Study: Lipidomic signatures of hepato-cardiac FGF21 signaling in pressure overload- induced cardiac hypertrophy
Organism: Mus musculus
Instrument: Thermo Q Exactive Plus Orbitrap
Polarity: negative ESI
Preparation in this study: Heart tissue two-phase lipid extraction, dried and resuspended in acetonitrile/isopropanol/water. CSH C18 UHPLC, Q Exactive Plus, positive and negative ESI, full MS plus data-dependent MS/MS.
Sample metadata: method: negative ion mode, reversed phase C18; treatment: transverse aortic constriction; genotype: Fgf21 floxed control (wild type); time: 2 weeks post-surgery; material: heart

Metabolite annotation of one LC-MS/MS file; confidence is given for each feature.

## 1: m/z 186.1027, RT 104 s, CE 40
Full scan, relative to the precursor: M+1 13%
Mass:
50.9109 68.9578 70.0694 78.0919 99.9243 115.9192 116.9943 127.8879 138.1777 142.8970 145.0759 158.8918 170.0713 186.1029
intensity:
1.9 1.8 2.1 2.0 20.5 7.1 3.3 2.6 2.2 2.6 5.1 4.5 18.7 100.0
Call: Not annotated.

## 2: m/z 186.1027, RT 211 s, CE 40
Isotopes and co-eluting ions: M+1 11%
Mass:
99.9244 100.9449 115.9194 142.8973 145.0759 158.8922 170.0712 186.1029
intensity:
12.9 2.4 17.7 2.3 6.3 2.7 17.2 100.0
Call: Unassigned.

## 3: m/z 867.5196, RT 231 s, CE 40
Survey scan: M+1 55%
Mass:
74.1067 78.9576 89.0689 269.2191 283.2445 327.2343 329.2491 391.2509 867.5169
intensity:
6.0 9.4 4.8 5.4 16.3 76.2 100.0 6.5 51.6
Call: C50H76O10P-; most likely C50H77O10P as [M-H]-. No structure assigned.
Peaks:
- 867.5169: C50H76O10P- precursor
- 329.2491: C22H33O2-

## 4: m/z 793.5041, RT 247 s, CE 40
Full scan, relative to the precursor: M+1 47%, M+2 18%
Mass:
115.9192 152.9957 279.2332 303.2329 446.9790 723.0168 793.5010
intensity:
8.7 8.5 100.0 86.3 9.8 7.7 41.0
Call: PG 18:2_20:4, C44H75O10P, [M-H]-; phosphatidylglycerol (or its isomer BMP) by its class-specific fragments. Double-bond positions are not determined.
Peaks:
- 793.5010: C44H74O10P- precursor
- 303.2329: C20H31O2-
- 279.2332: C18H31O2-
- 152.9957: C3H6O5P-

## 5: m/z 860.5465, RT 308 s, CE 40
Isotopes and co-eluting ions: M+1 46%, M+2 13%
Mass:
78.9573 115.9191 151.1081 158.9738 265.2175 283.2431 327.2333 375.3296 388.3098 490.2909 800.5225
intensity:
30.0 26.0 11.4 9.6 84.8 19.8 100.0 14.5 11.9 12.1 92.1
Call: phosphatidylcholine; PC 17:2_22:6; C47H78NO8P; [M+HCOO]-.
Peaks:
- 800.5225: C46H75NO8P- (C2H4O2 lost)
- 327.2333: C22H31O2-
- 283.2431: C21H31-
- 265.2175: C17H29O2-

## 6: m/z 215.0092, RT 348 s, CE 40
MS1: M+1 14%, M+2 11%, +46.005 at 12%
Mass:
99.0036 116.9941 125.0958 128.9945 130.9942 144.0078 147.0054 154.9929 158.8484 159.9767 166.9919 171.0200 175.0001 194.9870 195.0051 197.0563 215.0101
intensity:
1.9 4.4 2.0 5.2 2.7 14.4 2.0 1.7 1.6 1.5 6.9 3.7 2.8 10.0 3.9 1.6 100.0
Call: Not annotated.

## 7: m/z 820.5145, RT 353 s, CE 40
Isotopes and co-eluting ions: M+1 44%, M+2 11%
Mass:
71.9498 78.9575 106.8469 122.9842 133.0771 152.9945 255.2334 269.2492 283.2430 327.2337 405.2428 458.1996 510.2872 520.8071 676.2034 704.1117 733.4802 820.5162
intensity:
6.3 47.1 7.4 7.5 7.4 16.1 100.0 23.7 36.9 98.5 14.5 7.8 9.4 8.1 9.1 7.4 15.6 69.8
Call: Head-group and chain ions give phosphatidylserine: PS 17:0_22:6, C45H76NO10P, [M-H]-. Double-bond positions are not determined.
Peaks:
- 820.5162: C45H75NO10P- precursor
- 733.4802: C42H70O8P- (C3H5NO2 lost)
- 510.2872: C30H40NO6-
- 405.2428: C27H33O3-
- 327.2337: C22H31O2-
- 283.2430: C21H31-
- 269.2492: C17H33O2-
- 255.2334: C16H31O2-
- 122.9842: C2H4O4P-

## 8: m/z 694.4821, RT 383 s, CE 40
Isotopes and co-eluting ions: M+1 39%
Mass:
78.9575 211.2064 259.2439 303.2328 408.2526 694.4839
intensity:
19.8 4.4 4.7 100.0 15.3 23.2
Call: C39H69NO7P-; most likely C39H70NO7P as [M-H]-. No structure assigned. Likely class: Glycerophospholipids.
Peaks:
- 694.4839: C39H69NO7P- precursor
- 408.2526: C19H39NO6P-
- 303.2328: C20H31O2-
- 259.2439: C19H31-
- 211.2064: C14H27O-

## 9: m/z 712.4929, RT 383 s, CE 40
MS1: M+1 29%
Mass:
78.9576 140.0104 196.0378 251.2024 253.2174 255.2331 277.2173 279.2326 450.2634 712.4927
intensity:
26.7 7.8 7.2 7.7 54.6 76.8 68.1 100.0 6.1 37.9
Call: phosphatidylethanolamine; PE 34:3; C39H72NO8P; [M-H]-. Only the total of carbons and double bonds is known.
Peaks:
- 712.4927: C39H71NO8P- precursor
- 450.2634: C21H41NO7P-
- 279.2326: C18H31O2-
- 277.2173: C18H29O2-
- 255.2331: C16H31O2-
- 253.2174: C16H29O2-
- 251.2024: C16H27O2-
- 196.0378: C5H11NO5P-

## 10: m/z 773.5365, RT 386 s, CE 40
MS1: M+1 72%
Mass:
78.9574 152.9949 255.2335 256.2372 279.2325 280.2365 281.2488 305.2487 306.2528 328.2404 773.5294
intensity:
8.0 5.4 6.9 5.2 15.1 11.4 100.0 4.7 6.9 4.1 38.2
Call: Level 3: PG 18:1_18:1 | C42H79O10P | [M-H]-. Chain lengths come from the fragments; sn-positions and double-bond positions are open.
Peaks:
- 773.5294: C42H78O10P- precursor
- 305.2487: C20H33O2-
- 281.2488: C18H33O2-
- 279.2325: C18H31O2-
- 255.2335: C16H31O2-
- 152.9949: C3H6O5P-

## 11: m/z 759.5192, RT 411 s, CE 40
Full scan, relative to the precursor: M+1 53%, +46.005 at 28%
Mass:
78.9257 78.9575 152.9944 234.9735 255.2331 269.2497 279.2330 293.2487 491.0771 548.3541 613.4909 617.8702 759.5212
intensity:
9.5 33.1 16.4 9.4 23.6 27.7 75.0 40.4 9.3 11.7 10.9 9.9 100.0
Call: Level 3: PG 35:2 | C41H77O10P | [M-H]-.
Peaks:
- 759.5212: C41H76O10P- precursor
- 293.2487: C19H33O2-
- 279.2330: C18H31O2-
- 255.2331: C16H31O2-

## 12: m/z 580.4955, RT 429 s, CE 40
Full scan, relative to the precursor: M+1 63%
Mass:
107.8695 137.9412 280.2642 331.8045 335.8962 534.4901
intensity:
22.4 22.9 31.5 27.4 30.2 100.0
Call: Ion formula C35H66NO5-; adduct and structure open.
Peaks:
- 534.4901: C34H64NO3- (CH2O2 lost)
- 280.2642: C18H34NO-

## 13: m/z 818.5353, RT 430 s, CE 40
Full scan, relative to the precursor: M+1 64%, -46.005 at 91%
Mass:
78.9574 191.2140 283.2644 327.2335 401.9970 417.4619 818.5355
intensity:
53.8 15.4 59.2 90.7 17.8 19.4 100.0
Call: Ion formula C46H77NO9P-; adduct and structure open. Another ion of the same compound would help confirm this.
Peaks:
- 818.5355: C46H77NO9P- precursor
- 327.2335: C22H31O2-
- 283.2644: C18H35O2-

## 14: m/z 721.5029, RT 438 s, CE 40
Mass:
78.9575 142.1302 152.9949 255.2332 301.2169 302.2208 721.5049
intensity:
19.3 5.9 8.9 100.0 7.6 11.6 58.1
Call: Lipid: PG 16:0_16:0 (C38H75O10P, [M-H]-). Branching and the place of the chain on the backbone are not determined.
Peaks:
- 721.5049: C38H74O10P- precursor
- 301.2169: C20H29O2-
- 255.2332: C16H31O2-
- 152.9949: C3H6O5P-

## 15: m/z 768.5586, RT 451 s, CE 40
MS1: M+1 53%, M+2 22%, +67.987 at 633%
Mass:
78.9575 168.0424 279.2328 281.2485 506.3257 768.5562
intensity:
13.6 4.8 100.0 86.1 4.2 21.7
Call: C43H79NO8P-; most likely C43H80NO8P as [M-H]-. No structure assigned.
Peaks:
- 768.5562: C43H79NO8P- precursor
- 506.3257: C25H49NO7P-
- 281.2485: C18H33O2-
- 279.2328: C18H31O2-
- 168.0424: C4H11NO4P-
Possible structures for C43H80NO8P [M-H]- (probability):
- PE-NMe2(18:2(9Z,12Z)/18:1(9Z)), CCCCCC=CCC=CCCCCCCCC(=O)OCC(COP(=O)(O)OCCN(C)C)OC(=O)CCCCCCCC=CCCCCCCCC (14%)
- PE-NMe2(18:1(9Z)/18:2(9Z,12Z)), CCCCCC=CCC=CCCCCCCCC(=O)OC(COC(=O)CCCCCCCC=CCCCCCCCC)COP(=O)(O)OCCN(C)C (3%)
- not listed (83%)

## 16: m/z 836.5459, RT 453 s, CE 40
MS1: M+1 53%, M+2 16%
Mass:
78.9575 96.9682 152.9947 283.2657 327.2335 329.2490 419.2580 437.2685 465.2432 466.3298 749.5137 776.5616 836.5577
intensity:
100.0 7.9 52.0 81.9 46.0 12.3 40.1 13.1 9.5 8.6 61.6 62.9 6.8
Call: phosphatidylserine; PS 18:0_22:5; C46H80NO10P; [M-H]-.
Peaks:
- 749.5137: C43H74O8P- (C3H5NO2 lost)
- 466.3298: C23H49NO6P-
- 437.2685: C28H37O4-
- 419.2580: C28H35O3-
- 329.2490: C22H33O2-
- 327.2335: C22H31O2-
- 152.9947: C3H6O5P-

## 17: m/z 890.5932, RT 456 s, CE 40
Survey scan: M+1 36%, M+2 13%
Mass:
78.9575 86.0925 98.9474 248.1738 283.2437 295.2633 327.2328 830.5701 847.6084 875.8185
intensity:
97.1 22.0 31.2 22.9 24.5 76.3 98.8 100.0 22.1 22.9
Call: [M+HCOO]- of PC 19:1_22:6, C49H84NO8P (rule-based lipid annotation). Chain lengths come from the fragments; sn-positions and double-bond positions are open.
Peaks:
- 830.5701: C48H81NO8P- (C2H4O2 lost)
- 327.2328: C22H31O2-
- 295.2633: C19H35O2-
- 283.2437: C21H31-

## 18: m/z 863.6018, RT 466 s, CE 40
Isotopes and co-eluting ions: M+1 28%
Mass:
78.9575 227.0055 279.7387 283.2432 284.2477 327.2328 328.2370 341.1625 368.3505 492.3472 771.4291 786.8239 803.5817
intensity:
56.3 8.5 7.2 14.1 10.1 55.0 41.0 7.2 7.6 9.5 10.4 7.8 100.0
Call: Not annotated.

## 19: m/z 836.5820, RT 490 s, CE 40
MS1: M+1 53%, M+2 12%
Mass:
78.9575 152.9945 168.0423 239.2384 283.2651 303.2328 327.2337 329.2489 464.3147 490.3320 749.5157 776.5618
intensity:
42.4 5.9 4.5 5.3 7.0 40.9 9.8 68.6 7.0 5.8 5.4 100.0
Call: C47H83NO9P-; most likely C46H82NO7P as [M+HCOO]-. No structure assigned. Likely class: Glycerophospholipids.
Peaks:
- 776.5618: C45H79NO7P- (C2H4O2 lost)
- 464.3147: C23H47NO6P-
- 329.2489: C22H33O2-
- 327.2337: C22H31O2-
- 303.2328: C20H31O2-
- 239.2384: C16H31O-
- 168.0423: C4H11NO4P-

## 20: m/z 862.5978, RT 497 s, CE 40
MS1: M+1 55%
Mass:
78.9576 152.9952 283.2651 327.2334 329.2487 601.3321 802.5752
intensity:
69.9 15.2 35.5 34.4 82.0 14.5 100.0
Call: C49H85NO9P-; most likely C48H84NO7P as [M+HCOO]-. No structure assigned.
Peaks:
- 802.5752: C47H81NO7P- (C2H4O2 lost)
- 329.2487: C22H33O2-
- 327.2334: C22H31O2-
- 152.9952: C3H6O5P-

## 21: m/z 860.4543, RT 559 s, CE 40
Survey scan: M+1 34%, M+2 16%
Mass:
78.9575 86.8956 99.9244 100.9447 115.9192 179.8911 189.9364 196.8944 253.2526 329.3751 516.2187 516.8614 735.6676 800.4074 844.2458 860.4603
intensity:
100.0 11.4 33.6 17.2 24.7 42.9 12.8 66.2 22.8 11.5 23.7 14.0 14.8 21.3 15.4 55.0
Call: No annotation.

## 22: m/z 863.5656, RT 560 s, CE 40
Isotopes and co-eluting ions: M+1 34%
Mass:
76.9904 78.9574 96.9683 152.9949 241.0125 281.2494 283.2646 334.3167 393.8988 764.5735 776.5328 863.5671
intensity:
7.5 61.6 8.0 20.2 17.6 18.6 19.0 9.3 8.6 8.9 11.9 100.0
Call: phosphatidylinositol; PI 18:0_18:1; C45H85O13P; [M-H]-.
Peaks:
- 863.5671: C45H84O13P- precursor
- 283.2646: C18H35O2-
- 241.0125: C6H10O8P-
- 152.9949: C3H6O5P-

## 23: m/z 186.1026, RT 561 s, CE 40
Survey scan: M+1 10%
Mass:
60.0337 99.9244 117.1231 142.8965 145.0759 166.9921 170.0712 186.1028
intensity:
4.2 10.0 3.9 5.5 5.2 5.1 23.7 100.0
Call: No annotation.

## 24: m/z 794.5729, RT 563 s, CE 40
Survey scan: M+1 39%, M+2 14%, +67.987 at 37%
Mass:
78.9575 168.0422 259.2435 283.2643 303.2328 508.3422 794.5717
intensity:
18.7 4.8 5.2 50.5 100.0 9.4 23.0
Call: Ion formula C45H81NO8P-; adduct and structure open.
Peaks:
- 794.5717: C45H81NO8P- precursor
- 303.2328: C20H31O2-
- 283.2643: C18H35O2-
- 259.2435: C19H31-
- 168.0422: C4H11NO4P-

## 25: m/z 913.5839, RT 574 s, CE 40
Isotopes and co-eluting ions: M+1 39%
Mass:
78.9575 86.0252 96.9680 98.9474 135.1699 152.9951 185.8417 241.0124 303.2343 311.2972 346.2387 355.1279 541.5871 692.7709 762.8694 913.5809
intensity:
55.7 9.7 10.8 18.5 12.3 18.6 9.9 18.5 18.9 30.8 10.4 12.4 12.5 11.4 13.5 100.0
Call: Lipid: PI 20:0_20:4 (C49H87O13P, [M-H]-).
Peaks:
- 913.5809: C49H86O13P- precursor
- 241.0124: C6H10O8P-
- 152.9951: C3H6O5P-

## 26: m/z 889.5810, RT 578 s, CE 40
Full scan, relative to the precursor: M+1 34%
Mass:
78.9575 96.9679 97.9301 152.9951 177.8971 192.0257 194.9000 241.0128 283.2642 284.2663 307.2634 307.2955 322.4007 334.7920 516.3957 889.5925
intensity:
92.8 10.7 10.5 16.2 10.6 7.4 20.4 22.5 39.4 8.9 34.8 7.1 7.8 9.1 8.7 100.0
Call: [M-H]- of PI 18:0_20:2, C47H87O13P (rule-based lipid annotation).
Peaks:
- 307.2634: C20H35O2-
- 283.2642: C18H35O2-
- 152.9951: C3H6O5P-

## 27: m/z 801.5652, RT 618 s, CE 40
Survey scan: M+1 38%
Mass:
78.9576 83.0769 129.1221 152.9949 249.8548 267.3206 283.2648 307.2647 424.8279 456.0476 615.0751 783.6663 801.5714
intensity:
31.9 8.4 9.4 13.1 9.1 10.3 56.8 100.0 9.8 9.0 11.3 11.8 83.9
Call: [M-H]- of PG 18:0_20:2, C44H83O10P (rule-based lipid annotation). Chain lengths come from the fragments; sn-positions and double-bond positions are open.
Peaks:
- 801.5714: C44H82O10P- precursor
- 307.2647: C20H35O2-
- 283.2648: C18H35O2-
- 152.9949: C3H6O5P-

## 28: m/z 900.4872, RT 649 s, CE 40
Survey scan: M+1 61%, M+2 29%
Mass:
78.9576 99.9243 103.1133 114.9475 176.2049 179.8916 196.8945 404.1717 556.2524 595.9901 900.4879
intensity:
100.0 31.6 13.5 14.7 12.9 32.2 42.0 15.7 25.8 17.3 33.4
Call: Unknown.

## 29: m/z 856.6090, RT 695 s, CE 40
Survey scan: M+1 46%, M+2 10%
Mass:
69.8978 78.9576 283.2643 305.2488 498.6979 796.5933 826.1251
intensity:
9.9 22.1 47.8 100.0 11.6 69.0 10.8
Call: C47H87NO10P-; most likely C46H86NO8P as [M+HCOO]-. No structure assigned.
Peaks:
- 305.2488: C20H33O2-
- 283.2643: C18H35O2-
